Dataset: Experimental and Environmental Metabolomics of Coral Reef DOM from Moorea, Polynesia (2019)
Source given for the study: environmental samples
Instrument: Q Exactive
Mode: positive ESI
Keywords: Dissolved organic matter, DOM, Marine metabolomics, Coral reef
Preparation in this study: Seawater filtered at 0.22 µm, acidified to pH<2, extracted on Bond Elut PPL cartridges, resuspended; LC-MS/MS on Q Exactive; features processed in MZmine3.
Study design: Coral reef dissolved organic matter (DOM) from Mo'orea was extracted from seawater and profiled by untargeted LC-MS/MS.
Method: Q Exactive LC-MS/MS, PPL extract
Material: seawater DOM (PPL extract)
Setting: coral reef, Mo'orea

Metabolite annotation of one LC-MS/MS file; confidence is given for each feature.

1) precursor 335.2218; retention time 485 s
LESS ABUNDANT: 93.0699 [C7H9+] 105.0699 [C8H9+] 121.1012 [C9H13+] 131.0856 [C10H11+] 183.1169 [C14H15+] 185.1325 [C14H17+] 187.1119 [C13H15O+] 197.1326 201.1275 [C14H17O+] 211.1483 215.1073 215.1431 [C15H19O+] 217.1225 [C14H17O2+] 229.1228 303.1598 | ABUNDANT: 81.0701 [C6H9+] 95.0856 [C7H11+] 107.0856 [C8H11+] 109.1012 [C8H13+] 119.0856 [C9H11+] 133.1012 145.1013 157.1013 [C12H13+] 159.1170 [C12H15+] 171.1170 [C13H15+] 173.0963 [C12H13O+] 173.1327 [C13H17+] 205.1224 [C13H17O2+] 219.1381 [C14H19O2+] 243.1383 257.1538 [C17H21O2+] 299.2010 [C20H27O2+] 305.2112 [C19H29O3+] 317.1751 317.2115 [C20H29O3+] 335.2221 [C20H31O4+ precursor]
Annotation: Composition C20H31O4+; not identified further.

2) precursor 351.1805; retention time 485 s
ABUNDANT: 81.0701 [C6H9+] 93.0700 [C7H9+] 95.0856 [C7H11+] 105.0700 [C8H9+] 107.0856 [C8H11+] 109.0648 [C7H9O+] 109.1013 [C8H13+] 119.0856 [C9H11+] 121.1013 [C9H13+] 131.0857 [C10H11+] 133.1013 135.0806 [C9H11O+] 143.0857 [C11H11+] 145.1014 157.1013 [C12H13+] 159.1171 [C12H15+] 161.0964 [C11H13O+] 171.1169 [C13H15+] 173.0963 [C12H13O+] 185.1325 [C14H17+] 199.1119 [C14H15O+] 213.1276 [C15H17O+] 217.1226 [C14H17O2+] 227.1432 [C16H19O+] 231.1382 [C15H19O2+] 241.1227 [C16H17O2+] 245.1541 [C16H21O2+] 255.1384 [C17H19O2+] 259.1334 [C16H19O3+] 273.1488 [C17H21O3+] 287.1646 [C18H23O3+] 301.1438 [C18H21O4+] 315.1963 333.1699 [C19H25O5+] 333.2068 351.1805 [C19H27O6+ precursor]
Annotation: Composition C19H27O6+; not identified further.

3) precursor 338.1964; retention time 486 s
LESS ABUNDANT: 93.0700 [C7H9+] 95.0492 [C6H7O+] 107.0856 [C8H11+] 117.0700 [C9H9+] 131.0856 [C10H11+] 135.0805 [C9H11O+] 143.0857 [C11H11+] 145.1013 155.0855 [C12H11+] 159.0806 [C11H11O+] 169.1012 [C13H13+] 171.1169 [C13H15+] 185.0964 [C13H13O+] 199.1118 199.1482 [C15H19+] 207.1172 [C16H15+] 209.1327 [C16H17+] 211.1120 [C15H15O+] 215.1433 [C15H19O+] 227.1431 [C16H19O+] 229.1225 [C15H17O2+] 289.1434 [C17H21O4+] | ABUNDANT: 105.0700 [C8H9+] 119.0856 [C9H11+] 157.1013 [C12H13+] 183.1170 [C14H15+] 185.1325 [C14H17+] 197.1326 [C15H17+] 225.1276 [C16H17O+] 243.1382 [C16H19O2+] 253.1225 [C17H17O2+] 257.1538 [C17H21O2+] 271.1331 [C17H19O3+] 285.1489 [C18H21O3+] 303.1595 [C18H23O4+] 321.1698 [C18H25O5+]
Annotation: C18H28NO5+; most likely C18H24O5 as [M+NH4]+. No structure assigned.

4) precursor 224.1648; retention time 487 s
LOW ABUNDANCE: 107.0856 124.0758 136.0756 150.0912 [C9H12NO+] 152.1071 [C9H14NO+] 163.0995 178.1224 [C11H16NO+] 180.1383 | LESS ABUNDANT: 164.1070 [C10H14NO+] | ABUNDANT: 206.1541 [C13H20NO+] 224.1647 [C13H22NO2+ precursor]
Annotation: Composition C13H22NO2+; not identified further.

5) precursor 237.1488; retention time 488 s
LOW ABUNDANCE: 81.0701 [C6H9+] 95.0492 [C6H7O+] 95.0856 [C7H11+] 97.0649 [C6H9O+] 105.0336 117.0699 [C9H9+] 123.0805 [C8H11O+] 123.1169 [C9H15+] 145.0650 149.0601 [C9H9O2+] 149.0963 [C10H13O+] 149.1327 [C11H17+] 173.1327 [C13H17+] 187.1118 [C13H15O+] 191.1432 | LESS ABUNDANT: 93.0700 [C7H9+] 105.0700 [C8H9+] 107.0856 [C8H11+] 109.0649 [C7H9O+] 115.0755 119.0856 [C9H11+] 121.0649 [C8H9O+] 121.1012 [C9H13+] 131.0856 [C10H11+] 133.1013 135.0806 [C9H11O+] 135.1169 [C10H15+] 145.1013 163.0755 [C10H11O2+] 163.1119 [C11H15O+] 177.0920 [C11H13O2+] 219.1382 [C14H19O2+] 237.1486 [C14H21O3+ precursor] | ABUNDANT: 159.1171 [C12H15+] 177.1275 [C12H17O+] 205.1225 [C13H17O2+]
Annotation: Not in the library, but it fragments like Methyl jasmonate (CCC=CCC1C(=O)CCC1CC(=O)OC) offset by +12.0000 = +C. That gives C14H20O3 ([M+H]+). Treat the relationship as a lead only.

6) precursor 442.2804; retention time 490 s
LESS ABUNDANT: 81.0701 [C6H9+] 95.0856 [C7H11+] 105.0699 [C8H9+] 107.0856 [C8H11+] 119.0856 [C9H11+] 121.1013 [C9H13+] 131.0856 [C10H11+] 147.0806 [C10H11O+] 157.1013 [C12H13+] 159.1171 [C12H15+] 169.1011 [C13H13+] 171.1169 [C13H15+] 185.1326 [C14H17+] 187.0756 [C12H11O2+] 195.1170 [C15H15+] 197.1326 [C15H17+] 199.1482 [C15H19+] 209.1331 [C16H17+] 211.1123 [C15H15O+] 227.1433 [C16H19O+] 241.1227 [C16H17O2+] 251.1797 255.1384 279.1750 [C20H23O+] 287.2005 | ABUNDANT: 109.1013 [C8H13+] 127.1118 [C8H15O+] 143.0857 [C11H11+] 145.1013 175.0755 [C11H11O2+] 183.1169 [C14H15+] 189.0911 [C12H13O2+] 229.1226 [C15H17O2+] 269.1900 297.1850 [C20H25O2+] 315.1954 [C20H27O3+]
Annotation: C23H40NO7+; most likely C23H36O7 as [M+NH4]+. No structure assigned.

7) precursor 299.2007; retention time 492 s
LOW ABUNDANCE: 169.1012 [C13H13+] 179.1068 [C11H15O2+] 183.1169 [C14H15+] 189.1276 [C13H17O+] 203.1068 [C13H15O2+] 211.1488 [C16H19+] 245.1540 [C16H21O2+] 253.1951 [C19H25+] | LESS ABUNDANT: 81.0701 [C6H9+] 93.0700 [C7H9+] 95.0856 [C7H11+] 105.0700 [C8H9+] 107.0856 [C8H11+] 109.1013 [C8H13+] 119.0856 [C9H11+] 121.1013 [C9H13+] 131.0857 [C10H11+] 133.1013 143.0857 [C11H11+] 145.1013 147.0807 [C10H11O+] 147.1169 [C11H15+] 157.1014 [C12H13+] 159.1170 [C12H15+] 161.0963 [C11H13O+] 171.1170 [C13H15+] 185.1326 [C14H17+] 189.0912 [C12H13O2+] 197.1327 [C15H17+] 207.1015 221.1162 231.1382 [C15H19O2+] 243.1383 [C16H19O2+] 271.2059 [C19H27O+] 281.1896 [C20H25O+] | ABUNDANT: 299.2006 [C20H27O2+ precursor]
Annotation: Composition C20H27O2+; not identified further.

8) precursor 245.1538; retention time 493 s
LOW ABUNDANCE: 81.0693 [C6H9+] 91.0543 [C7H7+] 93.0700 [C7H9+] 95.0856 [C7H11+] 105.0700 [C8H9+] 107.0856 [C8H11+] 111.0806 [C7H11O+] 117.0699 [C9H9+] 119.0856 [C9H11+] 121.0649 [C8H9O+] 121.1013 [C9H13+] 131.0857 [C10H11+] 133.1013 135.0805 [C9H11O+] 139.0755 [C8H11O2+] 143.0857 [C11H11+] 159.1171 [C12H15+] 161.0962 [C11H13O+] 171.0806 [C12H11O+] 171.1018 171.1171 [C13H15+] 173.1327 [C13H17+] 175.1120 [C12H15O+] 185.0963 [C13H13O+] 185.1324 [C14H17+] 189.0911 [C12H13O2+] 195.1018 199.1120 [C14H15O+] 199.1483 [C15H19+] 203.1067 [C13H15O2+] 227.1077 227.1432 [C16H19O+] | LESS ABUNDANT: 145.1013 157.1014 [C12H13+] 163.0756 [C10H11O2+] | ABUNDANT: 245.1539 [C16H21O2+ precursor]
Annotation: Composition C16H21O2+; not identified further.

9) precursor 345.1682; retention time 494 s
LOW ABUNDANCE: 81.0702 [C6H9+] 93.0700 [C7H9+] 95.0493 [C6H7O+] 95.0856 [C7H11+] 105.0700 [C8H9+] 107.0856 [C8H11+] 109.0648 [C7H9O+] 109.1014 [C8H13+] 119.0856 [C9H11+] 121.1012 [C9H13+] 131.0857 [C10H11+] 133.1013 143.0858 [C11H11+] 145.1015 147.0806 [C10H11O+] 157.1014 [C12H13+] 159.1171 [C12H15+] 161.0963 [C11H13O+] 169.1015 [C13H13+] 171.1170 [C13H15+] 173.0962 [C12H13O+] 183.1171 [C14H15+] 185.0962 [C13H13O+] 197.1325 [C15H17+] 203.1069 [C13H15O2+] 211.1130 225.1289 239.1445 267.1402 285.1490 [C18H21O3+] 299.1644 [C19H23O3+] 327.1598 [C20H23O4+] 327.1960 | LESS ABUNDANT: 234.1129 | ABUNDANT: 135.0806 [C9H11O+] 345.1681 [C20H25O5+ precursor]
Annotation: Composition C20H25O5+; not identified further.

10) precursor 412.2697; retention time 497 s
LOW ABUNDANCE: 81.0700 91.0542 [C7H7+] 93.0699 [C7H9+] 107.0856 [C8H11+] 109.1012 [C8H13+] 121.1012 [C9H13+] 131.0856 [C10H11+] 133.1012 135.1168 147.1169 [C11H15+] 149.0962 159.1169 163.1118 173.0962 [C12H13O+] 191.1067 [C12H15O2+] 205.1225 [C13H17O2+] 227.1432 231.1382 243.1382 257.1537 281.1899 299.1665 317.1797 345.1697 377.1951 377.2338 | LESS ABUNDANT: 95.0856 [C7H11+] 105.0699 [C8H9+] 119.0856 [C9H11+] 145.1013 177.0911 [C11H13O2+] 219.1381 [C14H19O2+] 229.1589 | ABUNDANT: 247.1695 [C16H23O2+] 299.2006 [C20H27O2+] 317.2112 [C20H29O3+]
Annotation: C22H38NO6+; most likely C22H34O6 as [M+NH4]+. No structure assigned. Class: Prenol lipids.

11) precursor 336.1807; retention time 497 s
LESS ABUNDANT: 93.0700 [C7H9+] 99.0441 [C5H7O2+] 105.0700 [C8H9+] 107.0856 [C8H11+] 119.0857 [C9H11+] 121.0649 [C8H9O+] 131.0856 [C10H11+] 143.0857 [C11H11+] 145.1013 149.0599 [C9H9O2+] 157.1014 [C12H13+] 163.0755 [C10H11O2+] 169.1010 [C13H13+] 171.0806 [C12H11O+] 173.1327 [C13H17+] 177.0548 [C10H9O3+] 183.1168 [C14H15+] 185.1326 [C14H17+] 197.1326 [C15H17+] 217.1227 [C14H17O2+] 223.1124 [C16H15O+] 227.1070 [C15H15O2+] 301.1804 319.1914 | ABUNDANT: 81.0701 [C6H9+] 171.1169 [C13H15+] 195.1170 [C15H15+] 199.1119 [C14H15O+] 213.1276 [C15H17O+] 241.1225 [C16H17O2+] 259.1333 [C16H19O3+] 269.1175 [C17H17O3+] 273.1489 [C17H21O3+] 287.1282 [C17H19O4+] 301.1446 [C18H21O4+] 319.1551 [C18H23O5+]
Annotation: C18H26NO5+; most likely C18H22O5 as [M+NH4]+. No structure assigned.

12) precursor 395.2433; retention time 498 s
LESS ABUNDANT: 81.0701 [C6H9+] 91.0542 [C7H7+] 93.0700 [C7H9+] 107.0856 [C8H11+] 109.1013 [C8H13+] 121.1013 [C9H13+] 131.0857 [C10H11+] 147.1170 [C11H15+] 149.0963 [C10H13O+] 157.1014 [C12H13+] 159.1169 [C12H15+] 161.0964 [C11H13O+] 163.1119 [C11H15O+] 171.1169 [C13H15+] 173.0962 [C12H13O+] 173.1326 [C13H17+] 177.0911 [C11H13O2+] 185.1326 [C14H17+] 191.1068 [C12H15O2+] 205.1225 [C13H17O2+] 219.1381 [C14H19O2+] 231.1381 [C15H19O2+] 243.1384 257.1538 285.1485 299.1648 [C19H23O3+] 317.1752 [C19H25O4+] | ABUNDANT: 95.0856 [C7H11+] 105.0700 [C8H9+] 119.0856 [C9H11+] 133.1013 145.1013 229.1589 [C16H21O+] 247.1696 [C16H23O2+] 299.2003 [C20H27O2+] 317.2109 [C20H29O3+]
Annotation: C22H35O6+; most likely C22H34O6 as [M+H]+. No structure assigned. Class: Prenol lipids.

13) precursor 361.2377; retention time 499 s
LESS ABUNDANT: 81.0701 [C6H9+] 93.0700 [C7H9+] 95.0856 [C7H11+] 105.0700 [C8H9+] 107.0856 [C8H11+] 109.0649 [C7H9O+] 119.0493 [C8H7O+] 119.0856 [C9H11+] 121.1013 [C9H13+] 131.0856 [C10H11+] 133.0649 [C9H9O+] 133.1013 143.0857 [C11H11+] 147.0805 [C10H11O+] 147.1169 [C11H15+] 157.1013 [C12H13+] 159.1170 [C12H15+] 169.1012 [C13H13+] 171.1170 [C13H15+] 173.0963 [C12H13O+] 185.1325 [C14H17+] 187.1119 [C13H15O+] 187.1481 [C14H19+] 197.1326 [C15H17+] 199.1119 [C14H15O+] 199.1483 [C15H19+] 203.1432 [C14H19O+] 213.1277 [C15H17O+] 283.2061 [C20H27O+] 301.2167 [C20H29O2+] | ABUNDANT: 109.1013 [C8H13+] 127.1118 [C8H15O+] 145.1013 161.0962 [C11H13O+] 175.1119 [C12H15O+] 215.1433 [C15H19O+]
Annotation: Composition C22H33O4+; not identified further.

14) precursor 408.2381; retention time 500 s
LESS ABUNDANT: 107.0856 [C8H11+] 155.0861 [C12H11+] | ABUNDANT: 95.0492 [C6H7O+] 95.0856 [C7H11+] 105.0700 [C8H9+] 131.0857 [C10H11+] 143.0857 [C11H11+] 145.1013 157.1014 [C12H13+] 159.1171 [C12H15+] 169.1011 [C13H13+] 171.1170 [C13H15+] 173.0962 [C12H13O+] 181.1013 [C14H13+] 183.1170 [C14H15+] 185.1326 [C14H17+] 195.1171 [C15H15+] 197.1327 [C15H17+] 199.1119 [C14H15O+] 207.1175 [C16H15+] 209.1331 [C16H17+] 211.1123 [C15H15O+] 211.1481 [C16H19+] 225.1283 235.1485 239.1797 [C18H23+] 249.1641 [C19H21+] 253.1590 267.1747 [C19H23O+] 269.1901 [C19H25O+] 277.1591 [C20H21O+] 285.1848 [C19H25O2+] 295.1694 [C20H23O2+] 313.1795 [C20H25O3+] 373.2030 391.2116 [C22H31O6+]
Annotation: C22H34NO6+; most likely C22H30O6 as [M+NH4]+. No structure assigned.

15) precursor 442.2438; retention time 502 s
ABUNDANT: 81.0701 [C6H9+] 93.0700 [C7H9+] 95.0856 [C7H11+] 105.0700 [C8H9+] 107.0857 [C8H11+] 109.0649 [C7H9O+] 109.1013 [C8H13+] 119.0857 [C9H11+] 121.1012 [C9H13+] 127.1119 [C8H15O+] 131.0857 [C10H11+] 143.0856 [C11H11+] 145.1013 157.1013 [C12H13+] 159.1171 [C12H15+] 161.0963 [C11H13O+] 171.1170 [C13H15+] 173.0962 [C12H13O+] 183.1171 [C14H15+] 189.0913 [C12H13O2+] 197.1329 [C15H17+] 227.1436 [C16H19O+] 229.1228 [C15H17O2+] 241.1234 [C16H17O2+] 255.1382 269.1538 269.1901 [C19H25O+] 297.1852 [C20H25O2+] 315.1593 [C19H23O4+] 315.1961 [C20H27O3+] 329.1749 [C20H25O4+] 347.1858 [C20H27O5+] 375.1804 [C21H27O6+] 393.1529 393.1921 [C21H29O7+] 407.2072 [C22H31O7+]
Annotation: C22H36NO8+; most likely C22H32O8 as [M+NH4]+. No structure assigned.

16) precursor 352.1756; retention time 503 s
LESS ABUNDANT: 85.0649 [C5H9O+] 113.0597 [C6H9O2+] 121.0285 [C7H5O2+] 139.0391 [C7H7O3+] 143.0856 [C11H11+] 155.0703 [C8H11O3+] 171.0805 [C12H11O+] 171.1168 [C13H15+] 177.0911 [C11H13O2+] 183.1169 [C14H15+] 199.0755 211.1120 [C15H15O+] 223.1122 [C16H15O+] 229.1226 [C15H17O2+] 271.1695 275.1283 [C16H19O4+] 299.1283 [C18H19O4+] 317.1385 [C18H21O5+] 317.1753 335.1863 | ABUNDANT: 91.0543 [C7H7+] 95.0492 [C6H7O+] 119.0856 [C9H11+] 123.0441 [C7H7O2+] 127.0754 [C7H11O2+] 141.0547 [C7H9O3+] 145.0649 [C10H9O+] 163.0755 [C10H11O2+] 195.1169 [C15H15+] 213.1275 [C15H17O+] 239.1069 [C16H15O2+] 241.1225 [C16H17O2+] 257.1176 [C16H17O3+] 285.1126 [C17H17O4+] 303.1235 [C17H19O5+] 335.1491 [C18H23O6+]
Annotation: C18H26NO6+; most likely C18H22O6 as [M+NH4]+. No structure assigned.

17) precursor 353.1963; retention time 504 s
ABUNDANT: 81.0701 [C6H9+] 91.0543 [C7H7+] 93.0700 [C7H9+] 95.0856 [C7H11+] 105.0700 [C8H9+] 107.0857 [C8H11+] 119.0857 [C9H11+] 131.0857 [C10H11+] 133.1014 135.0806 [C9H11O+] 141.0547 [C7H9O3+] 143.0857 [C11H11+] 145.0650 [C10H9O+] 145.1013 157.1013 [C12H13+] 159.1171 [C12H15+] 163.0756 [C10H11O2+] 173.0964 [C12H13O+] 183.1169 [C14H15+] 197.1327 214.1311 215.1077 215.1433 [C15H19O+] 225.1279 [C16H17O+] 229.1229 242.1261 243.1392 [C16H19O2+] 253.1229 [C17H17O2+] 257.1548 [C17H21O2+] 271.1342 [C17H19O3+] 275.1653 [C17H23O3+] 285.1498 [C18H21O3+] 286.1163 303.1603 [C18H23O4+] 304.1268 335.1867 [C19H27O5+]
Annotation: C19H29O6+; most likely C19H28O6 as [M+H]+. No structure assigned.

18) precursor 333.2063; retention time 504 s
ABUNDANT: 81.0701 [C6H9+] 93.0700 [C7H9+] 95.0856 [C7H11+] 105.0700 [C8H9+] 107.0856 [C8H11+] 109.0650 [C7H9O+] 109.1013 [C8H13+] 119.0857 [C9H11+] 121.1013 [C9H13+] 131.0857 [C10H11+] 133.1013 135.0805 [C9H11O+] 143.0857 [C11H11+] 145.1014 147.0806 [C10H11O+] 151.0755 [C9H11O2+] 157.1014 [C12H13+] 159.1171 [C12H15+] 171.1171 [C13H15+] 183.1169 [C14H15+] 185.1327 [C14H17+] 195.1172 199.1119 [C14H15O+] 209.1332 213.1276 [C15H17O+] 227.1432 [C16H19O+] 241.1228 255.1384 [C17H19O2+] 269.1904 [C19H25O+] 273.1491 [C17H21O3+] 287.1647 [C18H23O3+] 297.1853 [C20H25O2+] 301.1444 315.1596 315.1962 [C20H27O3+] 333.2070 [C20H29O4+ precursor]
Annotation: Composition C20H29O4+; not identified further.
